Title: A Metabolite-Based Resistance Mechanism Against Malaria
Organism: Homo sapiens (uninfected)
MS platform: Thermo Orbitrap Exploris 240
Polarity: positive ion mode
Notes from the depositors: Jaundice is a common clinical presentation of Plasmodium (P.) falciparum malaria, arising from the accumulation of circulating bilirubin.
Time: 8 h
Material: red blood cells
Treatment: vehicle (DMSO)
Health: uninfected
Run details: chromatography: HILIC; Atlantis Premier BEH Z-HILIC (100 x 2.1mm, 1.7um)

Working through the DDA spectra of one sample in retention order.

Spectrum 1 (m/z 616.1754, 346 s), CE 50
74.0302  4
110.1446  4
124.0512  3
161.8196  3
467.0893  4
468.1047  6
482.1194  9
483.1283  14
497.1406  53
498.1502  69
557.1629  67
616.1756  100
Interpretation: Unassigned.

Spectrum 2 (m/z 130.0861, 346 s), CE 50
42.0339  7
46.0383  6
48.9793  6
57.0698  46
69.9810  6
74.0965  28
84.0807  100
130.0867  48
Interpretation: Fragment formulas: 84.0807 C5H10N+, 57.0698 C4H9+. C6H12NO2+; most likely C6H11NO2 as [M+H]+. No structure assigned.
Possible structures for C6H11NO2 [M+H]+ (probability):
- Pipecolic acid, O=C(O)C1CCCCN1 21%
- 2-imino-4-methylpentanoic acid, CC(C)CC(=N)C(=O)O 3%
- not listed 76%

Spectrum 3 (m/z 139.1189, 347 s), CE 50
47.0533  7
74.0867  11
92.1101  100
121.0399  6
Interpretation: No annotation.

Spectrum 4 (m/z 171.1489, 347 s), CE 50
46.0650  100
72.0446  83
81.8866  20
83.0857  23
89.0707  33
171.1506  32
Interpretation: Assigned ions: 89.0707 C3H9N2O+, 83.0857 C6H11+, 72.0446 C3H6NO+, 46.0650 C2H8N+. 3-Cyclohexyl-1,1-dimethylurea, CN(C)C(=O)NC1CCCCC1; C9H18N2O, [M+H]+. No standard was run. Likely class: Organic carbonic acids and derivatives.
Possible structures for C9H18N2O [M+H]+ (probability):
- 3-Cyclohexyl-1,1-dimethylurea, CN(C)C(=O)NC1CCCCC1 91%
- not listed 9%

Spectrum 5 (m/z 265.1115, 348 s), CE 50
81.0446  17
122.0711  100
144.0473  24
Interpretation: Assigned ions: 144.0473 C6H10NOS+, 122.0711 C6H8N3+, 81.0446 C4H5N2+. Composition C12H17N4OS+; not identified further. Likely class: Diazines.

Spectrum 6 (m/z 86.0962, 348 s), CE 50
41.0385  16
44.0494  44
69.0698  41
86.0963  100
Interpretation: Fragments: 69.0698 C5H9+, 44.0494 C2H6N+, 41.0385 C3H5+. Composition C5H12N+; not identified further. May be an in-source fragment.

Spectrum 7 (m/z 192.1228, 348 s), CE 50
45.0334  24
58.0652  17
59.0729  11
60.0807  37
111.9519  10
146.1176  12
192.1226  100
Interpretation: Fragments: 146.1176 C7H16NO2+, 60.0807 C3H10N+, 58.0652 C3H8N+, 45.0334 C2H5O+. Composition C8H18NO4+; not identified further.

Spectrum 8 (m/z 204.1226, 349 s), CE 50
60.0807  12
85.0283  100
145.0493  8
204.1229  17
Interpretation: Assigned ions: 145.0493 C6H9O4+, 85.0283 C4H5O2+, 60.0807 C3H10N+. Composition C9H18NO4+; not identified further. Likely class: Carboxylic acids and derivatives.

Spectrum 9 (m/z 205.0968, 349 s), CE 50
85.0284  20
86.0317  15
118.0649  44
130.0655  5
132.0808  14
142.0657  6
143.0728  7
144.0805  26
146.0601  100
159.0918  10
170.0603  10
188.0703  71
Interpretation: Losses: H3N (ammonia) to 188.0703. Neutral formula C11H12N2O2 ([M+H]+); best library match Tryptophan, SMILES NC(Cc1c[nH]c2ccccc12)C(=O)O. (Organoheterocyclic compounds / Indoles and derivatives)

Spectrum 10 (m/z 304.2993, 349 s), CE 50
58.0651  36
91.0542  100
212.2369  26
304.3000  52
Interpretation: [M]+ of C21H38N: Benzododecinium, CCCCCCCCCCCC[N+](C)(C)Cc1ccccc1, or an isomer much like it. Likely class: Benzene and substituted derivatives.
Possible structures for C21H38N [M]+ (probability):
- Benzododecinium, CCCCCCCCCCCC[N+](C)(C)Cc1ccccc1 97%
- not listed 3%

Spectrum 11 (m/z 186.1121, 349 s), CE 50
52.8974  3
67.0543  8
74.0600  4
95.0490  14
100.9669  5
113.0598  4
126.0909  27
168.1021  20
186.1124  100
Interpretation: Composition C9H16NO3+; not identified further.

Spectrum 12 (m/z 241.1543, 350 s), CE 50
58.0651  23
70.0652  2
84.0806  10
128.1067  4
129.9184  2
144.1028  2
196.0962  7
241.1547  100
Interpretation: Main product ions: 84.0806 C5H10N+, 58.0651 C3H8N+. Composition C12H21N2O3+; not identified further. Likely class: Carboxylic acids and derivatives.
Possible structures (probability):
- N,N-dimethyl-prolyl-proline, C[N+]1(C)CCCC1C(=O)N1CCCC1C(=O)O as [M]+ 30%
- CN(C)CCC=CC(=O)N1CCCC1C(=O)O as [M+H]+ (in silico) 3%
- not listed 67%

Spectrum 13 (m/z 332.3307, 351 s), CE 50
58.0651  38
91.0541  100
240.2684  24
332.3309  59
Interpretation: Main product ions: 240.2684 C16H34N+, 91.0541 C7H7+, 58.0651 C3H8N+. [M]+ of C23H42N: Benzyl-dimethyl-tetradecylammonium, CCCCCCCCCCCCCC[N+](C)(C)Cc1ccccc1, or an isomer much like it. Likely class: Benzene and substituted derivatives.
Possible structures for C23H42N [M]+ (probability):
- Benzyl-dimethyl-tetradecylammonium, CCCCCCCCCCCCCC[N+](C)(C)Cc1ccccc1 97%
- not listed 3%

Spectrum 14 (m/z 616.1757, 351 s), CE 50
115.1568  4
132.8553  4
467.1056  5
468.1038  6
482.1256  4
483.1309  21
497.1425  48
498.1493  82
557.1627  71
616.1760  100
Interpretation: Unassigned.

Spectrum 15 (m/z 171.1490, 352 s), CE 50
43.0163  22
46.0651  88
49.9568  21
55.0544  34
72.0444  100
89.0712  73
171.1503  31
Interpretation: Assigned ions: 89.0712 C3H9N2O+, 72.0444 C3H6NO+, 55.0544 C4H7+, 46.0651 C2H8N+. 3-Cyclohexyl-1,1-dimethylurea, CN(C)C(=O)NC1CCCCC1; C9H18N2O, [M+H]+. No standard was run. Likely class: Organic carbonic acids and derivatives.
Possible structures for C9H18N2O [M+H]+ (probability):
- 3-Cyclohexyl-1,1-dimethylurea, CN(C)C(=O)NC1CCCCC1 90%
- not listed 10%

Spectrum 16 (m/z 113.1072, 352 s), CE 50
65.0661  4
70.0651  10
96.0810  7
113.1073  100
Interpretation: Fragment formulas: 96.0810 C6H10N+, 70.0651 C4H8N+. Composition C6H13N2+; not identified further.

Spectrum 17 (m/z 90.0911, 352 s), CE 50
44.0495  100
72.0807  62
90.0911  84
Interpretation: Assigned ions: 72.0807 C4H10N+, 44.0495 C2H6N+. C4H12NO+; most likely C4H11NO as [M+H]+. No structure assigned. Likely class: Organonitrogen compounds.
Possible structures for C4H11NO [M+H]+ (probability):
- 2-(ethylamino)ethanol, CCNCCO 27%
- Dimethylethanolamine, CN(C)CCO 25%
- 3-(methylamino)propan-1-ol, CNCCCO 5%
- not listed 43%

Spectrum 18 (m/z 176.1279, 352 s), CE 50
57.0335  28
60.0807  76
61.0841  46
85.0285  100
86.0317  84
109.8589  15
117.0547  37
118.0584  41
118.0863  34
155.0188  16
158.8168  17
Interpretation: Main product ions: 118.0863 C5H12NO2+, 117.0547 C5H9O3+, 85.0285 C4H5O2+, 60.0807 C3H10N+. Composition C8H18NO3+; not identified further.

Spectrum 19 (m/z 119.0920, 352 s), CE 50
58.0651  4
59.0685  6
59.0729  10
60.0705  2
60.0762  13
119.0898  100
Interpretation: Not annotated.

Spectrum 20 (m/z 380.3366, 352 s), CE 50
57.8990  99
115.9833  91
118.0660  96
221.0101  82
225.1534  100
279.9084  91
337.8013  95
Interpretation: Not annotated.
